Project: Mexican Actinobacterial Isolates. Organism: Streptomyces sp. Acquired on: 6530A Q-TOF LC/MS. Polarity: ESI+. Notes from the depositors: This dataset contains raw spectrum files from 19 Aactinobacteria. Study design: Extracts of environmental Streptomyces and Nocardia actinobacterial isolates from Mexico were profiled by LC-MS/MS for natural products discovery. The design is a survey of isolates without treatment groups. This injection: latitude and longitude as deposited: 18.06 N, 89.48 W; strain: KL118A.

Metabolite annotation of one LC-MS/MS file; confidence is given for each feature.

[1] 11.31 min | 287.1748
peak(77.0392, 646) [C6H5+]
peak(77.0877, 31)
peak(105.0696, 999) [C8H9+ (C9H14N2O2 lost)]
peak(181.9771, 139)
peak(200.0505, 47)
Assignment: Likely formula C17H22N2O2 ([M+H]+, ion C17H23N2O2+). Confidence 0.92.

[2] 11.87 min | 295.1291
peak(56.0503, 91) [C3H6N+]
peak(84.0441, 639) [C4H6NO+]
peak(102.0548, 555) [C4H8NO2+ (C10H11NO3 lost)]
peak(105.0750, 185)
peak(130.0482, 999) [C5H8NO3+ (C9H11NO2 lost)]
peak(131.0502, 95)
peak(131.0838, 27)
peak(148.0586, 657) [C5H10NO4+ (C9H9NO lost)]
peak(207.8994, 48)
Assignment: Likely formula C14H18N2O5 ([M+H]+, ion C14H19N2O5+). Likely class: Carboxylic acids and derivatives. Confidence 0.99.
Candidates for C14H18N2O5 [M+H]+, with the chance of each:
2-(1-phenylethylcarbamoylamino)pentanedioic acid, CC(NC(=O)NC(CCC(=O)O)C(=O)O)c1ccccc1 (30%)
2-(2-phenylethylcarbamoylamino)pentanedioic acid, O=C(O)CCC(NC(=O)NCCc1ccccc1)C(=O)O (4%)
none of these (66%)

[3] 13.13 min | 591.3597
peak(85.0977, 194)
peak(89.0599, 999) [C4H9O2+ (piece *CCOCCO)]
peak(133.0830, 210)
peak(147.0453, 49)
peak(177.1115, 494) [C8H17O4+ (piece *CCOCCOCCOCCO)]
peak(258.9524, 198)
peak(292.0671, 49)
Assignment: [M+H]+ of C26H54O14: HO-PEG13-OH, OCCOCCOCCOCCOCCOCCOCCOCCOCCOCCOCCOCCOCCO. Confidence 0.91.
Candidates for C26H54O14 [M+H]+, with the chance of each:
HO-PEG13-OH, OCCOCCOCCOCCOCCOCCOCCOCCOCCOCCOCCOCCOCCO (91%)
none of these (9%)

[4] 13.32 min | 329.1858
peak(103.0562, 71)
peak(105.0696, 999) [C8H9+]
peak(106.0696, 29)
peak(122.0955, 528) [C8H12N+]
peak(130.0651, 37)
peak(148.0732, 40)
peak(164.1073, 261) [C10H14NO+ (C9H11NO2 lost)]
Assignment: The ion is C19H25N2O3+. Confidence 0.97.

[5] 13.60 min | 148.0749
peak(77.0361, 95)
peak(105.0703, 212) [C8H9+ (HNCO lost)]
peak(119.0491, 38) [C8H7O+ (CH3N lost)]
peak(130.0633, 447) [C9H8N+ (H2O lost)]
peak(131.0479, 346) [C9H7O+ (NH3 lost)]
peak(148.0755, 999) [C9H10NO+ (precursor)]
Assignment: The ion is C9H10NO+. Confidence 0.98.

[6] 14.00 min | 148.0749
peak(79.0531, 32) [C6H7+ (C3H3NO lost)]
peak(84.0423, 22) [C4H6NO+ (C5H4 lost)]
peak(103.0546, 136) [C8H7+ (CH3NO lost)]
peak(105.0683, 277) [C8H9+ (HNCO lost)]
peak(119.0465, 22) [C8H7O+ (CH3N lost)]
peak(130.0646, 166) [C9H8N+ (H2O lost)]
peak(148.0742, 999) [C9H10NO+ (precursor)]
Assignment: The ion is C9H10NO+. Confidence 1.00.

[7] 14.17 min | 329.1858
peak(103.0527, 71) [C8H7+]
peak(105.0686, 999) [C8H9+]
peak(122.0956, 593) [C8H12N+]
peak(164.1063, 161) [C10H14NO+ (C9H11NO2 lost)]
Assignment: The ion is C19H25N2O3+. Confidence 0.97.

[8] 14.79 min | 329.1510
peak(79.0523, 105) [C6H7+]
peak(105.0711, 937) [C8H9+]
peak(107.0435, 123) [C2H7N2O3+]
peak(119.0503, 160)
peak(122.0944, 130) [C8H12N+]
peak(136.0765, 999) [C8H10NO+ (C10H11NO3 lost)]
peak(137.1541, 47)
peak(137.8820, 41)
peak(147.0419, 194) [C9H7O2+ (C9H14N2O2 lost)]
peak(164.1198, 72)
peak(165.0506, 117)
peak(185.1606, 127)
peak(208.1508, 70)
Assignment: Likely formula C18H20N2O4 ([M+H]+, ion C18H21N2O4+). Confidence 0.91.

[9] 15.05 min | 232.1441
peak(68.0490, 337) [C4H6N+ (C9H12N2O lost)]
peak(68.0725, 33)
peak(85.0786, 542)
peak(111.0537, 999) [C5H7N2O+ (C8H11N lost)]
peak(214.1748, 35)
Assignment: Likely formula C13H17N3O ([M+H]+, ion C13H18N3O+). Confidence 0.95.
Candidates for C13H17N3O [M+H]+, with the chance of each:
Cc1cccc(C)c1NC(=O)N=C1CCCN1 (in silico) (21%)
none of these (79%)

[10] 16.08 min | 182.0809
peak(95.0481, 48) [C6H7O+ (piece *c1ccc(O)cc1)]
peak(119.0481, 999) [C8H7O+ (CH5NO2 lost)]
peak(123.0392, 512)
peak(136.0741, 461) [C8H10NO+ tyrosine immonium]
peak(137.0452, 95)
peak(140.9644, 34)
peak(165.0498, 112)
Assignment: [M+H]+ of C9H11NO3: Tyrosine, NC(Cc1ccc(O)cc1)C(=O)O. Confidence 0.91.
Candidates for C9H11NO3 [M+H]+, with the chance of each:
Tyrosine, NC(Cc1ccc(O)cc1)C(=O)O (91%)
none of these (9%)

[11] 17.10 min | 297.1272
peak(56.0482, 569) [C3H6N+]
peak(61.0098, 515) [C2H5S+]
peak(89.0430, 150) [C4H9S+]
peak(102.0549, 442) [C4H8NO2+ (C10H13NOS lost)]
peak(104.0530, 999) [C4H10NS+ (C10H11NO3 lost)]
peak(132.8435, 104)
peak(133.0292, 993)
peak(133.1642, 36)
peak(134.8325, 163)
peak(150.0495, 156)
Assignment: Likely formula C14H20N2O3S ([M+H]+, ion C14H21N2O3S+). Confidence 0.94.
Candidates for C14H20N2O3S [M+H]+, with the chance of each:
phenethylcarbamoylmethionine, CSCCC(NC(=O)NCCc1ccccc1)C(=O)O (12%)
none of these (88%)

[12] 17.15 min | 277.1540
peak(70.0645, 627) [C4H8N+]
peak(84.0787, 999) [C5H10N+ (C10H11NO3 lost)]
peak(105.0655, 245) [C3H9N2O2+ (C12H12O lost)]
peak(128.0624, 49)
peak(130.0853, 399) [C6H12NO2+ (C9H9NO lost)]
Assignment: Likely formula C15H20N2O3 ([M+H]+, ion C15H21N2O3+). Confidence 0.91.

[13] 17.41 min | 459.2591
peak(70.0653, 999) [C4H8N+]
peak(72.0779, 902)
peak(116.0682, 342)
peak(213.1201, 163)
Assignment: The ion is C24H35N4O5+. Confidence 0.92.

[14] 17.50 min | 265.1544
peak(55.0528, 157) [C4H7+]
peak(72.0818, 999) [C4H10N+ (C10H11NO3 lost)]
peak(93.0682, 93) [C7H9+ (C7H12N2O3 lost)]
peak(118.0834, 150)
peak(118.1298, 26)
peak(162.1600, 47)
peak(175.1100, 40) [C12H15O+ (C2H6N2O2 lost)]
Assignment: Likely formula C14H20N2O3 ([M+H]+, ion C14H21N2O3+). Confidence 0.92.
Candidates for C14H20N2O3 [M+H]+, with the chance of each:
Valylphenylalanine, CC(C)C(N)C(=O)NC(Cc1ccccc1)C(=O)O (36%)
none of these (64%)

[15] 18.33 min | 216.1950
peak(55.0542, 58) [C4H7+ (C8H19NO2 lost)]
peak(57.0694, 402) [C4H9+ (C8H17NO2 lost)]
peak(67.0529, 175) [C5H7+ (C7H19NO2 lost)]
peak(69.0682, 384) [C5H9+ (C7H17NO2 lost)]
peak(83.0463, 250)
peak(83.0830, 269)
peak(93.0696, 214) [C7H9+ (C5H17NO2 lost)]
peak(95.0836, 999) [C7H11+ (C5H15NO2 lost)]
peak(97.0669, 123)
peak(97.1031, 65)
peak(99.0780, 74) [C6H11O+ (C6H15NO lost)]
peak(100.0713, 75)
peak(125.0914, 45)
peak(135.1198, 330)
peak(137.1248, 204)
peak(156.1697, 69)
peak(163.1421, 229)
Assignment: The ion is C12H26NO2+. Confidence 0.95.

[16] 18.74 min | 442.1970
peak(58.0651, 139) [C3H8N+]
peak(67.0519, 44) [C5H7+]
peak(84.0435, 217) [C4H6NO+]
peak(84.1018, 30)
peak(105.0691, 364) [C8H9+]
peak(107.0462, 58) [C2H7N2O3+]
peak(120.0197, 47)
peak(120.0801, 999) [C8H10N+]
peak(120.8502, 32)
peak(120.9395, 24)
peak(122.1013, 22)
peak(130.0482, 132) [C5H8NO3+]
peak(130.0789, 71)
peak(131.0428, 92) [C4H7N2O3+]
peak(131.0810, 80) [C5H11N2O2+]
peak(166.0831, 255)
peak(186.0888, 424) [C12H12NO+]
peak(232.1029, 114)
Assignment: Likely formula C23H27N3O6 ([M+H]+, ion C23H28N3O6+). Confidence 0.99.
Candidates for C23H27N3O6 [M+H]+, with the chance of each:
NC(CCC(=O)NC(Cc1ccccc1)C(=O)O)C(=O)NC(Cc1ccccc1)C(=O)O (in silico) (12%)
NC(CCC(=O)NC(Cc1ccccc1)C(=O)NC(Cc1ccccc1)C(=O)O)C(=O)O (in silico) (9%)
none of these (79%)

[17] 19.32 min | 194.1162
peak(77.0399, 128) [C6H5+ (C5H11NO2 lost)]
peak(103.0528, 73) [C8H7+ (C3H9NO2 lost)]
peak(105.0686, 999) [C8H9+ (C3H7NO2 lost)]
peak(106.0687, 130)
peak(121.0551, 51)
Assignment: The ion is C11H16NO2+. Confidence 1.00.

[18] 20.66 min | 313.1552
peak(79.0513, 22)
peak(103.0534, 133) [C8H7+]
peak(105.0685, 32)
peak(120.0786, 999) [C8H10N+ (C10H11NO3 lost)]
peak(149.0599, 24)
peak(166.0842, 143) [C9H12NO2+ (C9H9NO lost)]
Assignment: Phe-Phe, NC(Cc1ccccc1)C(=O)NC(Cc1ccccc1)C(=O)O or a close isomer (C18H20N2O3, [M+H]+). Confidence 0.96.
Candidates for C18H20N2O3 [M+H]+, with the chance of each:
Phe-Phe, NC(Cc1ccccc1)C(=O)NC(Cc1ccccc1)C(=O)O (96%)
none of these (4%)
